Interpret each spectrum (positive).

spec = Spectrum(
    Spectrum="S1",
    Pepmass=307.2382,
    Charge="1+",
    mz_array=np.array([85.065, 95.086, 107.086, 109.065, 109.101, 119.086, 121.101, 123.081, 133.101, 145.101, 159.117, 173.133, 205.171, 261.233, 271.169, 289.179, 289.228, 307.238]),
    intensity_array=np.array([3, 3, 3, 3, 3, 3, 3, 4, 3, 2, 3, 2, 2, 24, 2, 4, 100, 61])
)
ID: Likely formula C18H30N2O2 ([M+H]+, ion C18H31N2O2+). RT 9.0 min.
Peaks:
  307.238 = precursor
  289.228 = C18H29N2O+ loss of H2O
  261.233 = C17H29N2+ loss of CH2O2
  123.081 = C8H11O+

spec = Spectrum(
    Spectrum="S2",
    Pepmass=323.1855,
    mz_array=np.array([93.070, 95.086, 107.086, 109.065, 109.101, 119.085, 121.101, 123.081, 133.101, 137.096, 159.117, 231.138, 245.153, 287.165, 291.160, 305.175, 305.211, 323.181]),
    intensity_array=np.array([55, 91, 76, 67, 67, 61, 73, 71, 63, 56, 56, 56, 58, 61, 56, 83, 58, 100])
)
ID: Unknown. RT 9.0 min.

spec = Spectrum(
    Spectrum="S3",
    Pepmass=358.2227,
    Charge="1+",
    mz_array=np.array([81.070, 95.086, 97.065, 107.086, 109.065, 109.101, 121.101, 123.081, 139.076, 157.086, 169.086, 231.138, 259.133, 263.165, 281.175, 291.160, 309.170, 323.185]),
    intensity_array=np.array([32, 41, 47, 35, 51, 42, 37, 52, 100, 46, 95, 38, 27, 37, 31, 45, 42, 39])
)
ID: Likely formula C18H28O6 ([M+NH4]+, ion C18H32NO6+). RT 9.0 min.
Peaks:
  323.185 = C18H27O5+ loss of H2O + NH3
  309.170 = C17H25O5+ loss of CH7NO
  291.160 = C17H23O4+ loss of CH9NO2
  281.175 = C16H25O4+ loss of C2H7NO2
  263.165 = C16H23O3+ loss of C2H9NO3
  259.133 = C16H19O3+ loss of C2H13NO3
  231.138 = C15H19O2+
  169.086 = C9H13O3+
  157.086 = C8H13O3+
  139.076 = C8H11O2+
  123.081 = C8H11O+
  121.101 = C9H13+
  109.101 = C8H13+
  109.065 = C7H9O+
  107.086 = C8H11+
  97.065 = C6H9O+
  95.086 = C7H11+
  81.070 = C6H9+

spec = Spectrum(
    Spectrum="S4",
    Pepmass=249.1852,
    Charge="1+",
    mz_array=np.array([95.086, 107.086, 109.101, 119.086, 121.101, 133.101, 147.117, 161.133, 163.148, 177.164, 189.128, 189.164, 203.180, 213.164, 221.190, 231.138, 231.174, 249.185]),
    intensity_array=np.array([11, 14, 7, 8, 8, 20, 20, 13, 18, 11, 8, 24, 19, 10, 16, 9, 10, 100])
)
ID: Ion formula C16H25O2+; adduct and structure open. RT 9.1 min.
Peaks:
  249.185 = precursor
  231.174 = C16H23O+ loss of H2O
  221.190 = C15H25O+ loss of CO
  213.164 = C16H21+ loss of 2 H2O
  203.180 = C15H23+ loss of CH2O2
  189.164 = C14H21+ loss of C2H4O2
  189.128 = C13H17O+ loss of C3H8O
  177.164 = C13H21+ loss of C3H4O2
  163.148 = C12H19+ loss of C4H6O2
  161.133 = C12H17+ loss of C4H8O2
  147.117 = C11H15+
  133.101 = C10H13+
  121.101 = C9H13+
  119.086 = C9H11+
  109.101 = C8H13+
  107.086 = C8H11+
  95.086 = C7H11+

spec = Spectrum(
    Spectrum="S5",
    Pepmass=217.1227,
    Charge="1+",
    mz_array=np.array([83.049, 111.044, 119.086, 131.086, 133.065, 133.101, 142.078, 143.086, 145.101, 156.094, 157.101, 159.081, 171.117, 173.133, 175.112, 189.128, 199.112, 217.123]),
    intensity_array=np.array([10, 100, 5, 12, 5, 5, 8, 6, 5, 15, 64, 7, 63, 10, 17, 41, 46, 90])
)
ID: Ion formula C14H17O2+; adduct and structure open. RT 9.1 min.
Peaks:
  217.123 = precursor
  199.112 = C14H15O+ loss of H2O
  189.128 = C13H17O+ loss of CO
  175.112 = C12H15O+ loss of C2H2O
  173.133 = C13H17+ loss of CO2
  171.117 = C13H15+ loss of CH2O2
  159.081 = C11H11O+ loss of C3H6O
  157.101 = C12H13+ loss of C2H4O2
  156.094 = C12H12+•
  145.101 = C11H13+ loss of C3H4O2
  143.086 = C11H11+ loss of C3H6O2
  133.101 = C10H13+ loss of C4H4O2
  133.065 = C9H9O+ loss of C5H8O
  131.086 = C10H11+ loss of C4H6O2
  119.086 = C9H11+ loss of C5H6O2
  111.044 = C6H7O2+
  83.049 = C5H7O+

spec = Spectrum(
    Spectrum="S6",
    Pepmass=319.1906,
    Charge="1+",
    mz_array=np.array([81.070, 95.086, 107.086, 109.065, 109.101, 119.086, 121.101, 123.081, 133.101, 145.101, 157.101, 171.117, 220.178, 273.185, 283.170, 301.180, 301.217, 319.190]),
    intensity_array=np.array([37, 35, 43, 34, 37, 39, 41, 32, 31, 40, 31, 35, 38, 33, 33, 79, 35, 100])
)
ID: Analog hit: parthenolide | C=C1C(=O)OC2C1CCC(C)=CCCC1(C)OC21 | [M+H]+ | delta +70.0419 | +C4H6O. So [M+H]+ of C19H26O4. The scaffold is a hypothesis. RT 9.1 min.
Peaks:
  319.190 = precursor
  301.180 = C19H25O3+ loss of H2O
  283.170 = C19H23O2+ loss of 2 H2O
  273.185 = C18H25O2+ loss of CH2O2
  171.117 = C13H15+
  157.101 = C12H13+
  145.101 = C11H13+
  133.101 = C10H13+
  123.081 = C8H11O+
  121.101 = C9H13+
  119.086 = C9H11+
  109.101 = C8H13+
  109.065 = C7H9O+
  107.086 = C8H11+
  95.086 = C7H11+
  81.070 = C6H9+

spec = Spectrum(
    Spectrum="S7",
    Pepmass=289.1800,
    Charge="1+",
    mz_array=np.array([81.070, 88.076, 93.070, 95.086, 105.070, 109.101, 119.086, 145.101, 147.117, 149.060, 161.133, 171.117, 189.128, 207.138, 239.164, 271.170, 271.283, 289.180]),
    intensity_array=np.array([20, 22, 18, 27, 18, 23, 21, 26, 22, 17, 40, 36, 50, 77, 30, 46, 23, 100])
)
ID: Ion formula C18H25O3+; adduct and structure open. RT 9.1 min.
Peaks:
  289.180 = precursor
  271.170 = C18H23O2+ loss of H2O
  239.164 = C14H23O3+ loss of C4H2
  207.138 = C13H19O2+ loss of C5H6O
  189.128 = C13H17O+
  171.117 = C13H15+
  161.133 = C12H17+
  149.060 = C9H9O2+
  147.117 = C11H15+
  145.101 = C11H13+
  119.086 = C9H11+
  109.101 = C8H13+
  105.070 = C8H9+
  95.086 = C7H11+
  93.070 = C7H9+
  81.070 = C6H9+

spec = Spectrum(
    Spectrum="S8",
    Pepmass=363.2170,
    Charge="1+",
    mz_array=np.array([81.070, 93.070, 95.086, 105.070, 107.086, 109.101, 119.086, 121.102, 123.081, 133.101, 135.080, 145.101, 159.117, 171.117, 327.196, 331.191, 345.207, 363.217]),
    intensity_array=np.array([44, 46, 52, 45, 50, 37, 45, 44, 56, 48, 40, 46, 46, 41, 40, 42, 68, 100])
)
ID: Likely formula C21H30O5 ([M+H]+, ion C21H31O5+). RT 9.1 min.
Peaks:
  363.217 = precursor
  345.207 = C21H29O4+ loss of H2O
  331.191 = C20H27O4+ loss of CH4O
  327.196 = C21H27O3+ loss of 2 H2O
  171.117 = C13H15+
  159.117 = C12H15+
  145.101 = C11H13+
  135.080 = C9H11O+
  133.101 = C10H13+
  123.081 = C8H11O+
  121.102 = C9H13+
  119.086 = C9H11+
  109.101 = C8H13+
  107.086 = C8H11+
  105.070 = C8H9+
  95.086 = C7H11+
  93.070 = C7H9+
  81.070 = C6H9+

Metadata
Source given for the study: environmental samples
Mass spectrometer: Q Exactive
Study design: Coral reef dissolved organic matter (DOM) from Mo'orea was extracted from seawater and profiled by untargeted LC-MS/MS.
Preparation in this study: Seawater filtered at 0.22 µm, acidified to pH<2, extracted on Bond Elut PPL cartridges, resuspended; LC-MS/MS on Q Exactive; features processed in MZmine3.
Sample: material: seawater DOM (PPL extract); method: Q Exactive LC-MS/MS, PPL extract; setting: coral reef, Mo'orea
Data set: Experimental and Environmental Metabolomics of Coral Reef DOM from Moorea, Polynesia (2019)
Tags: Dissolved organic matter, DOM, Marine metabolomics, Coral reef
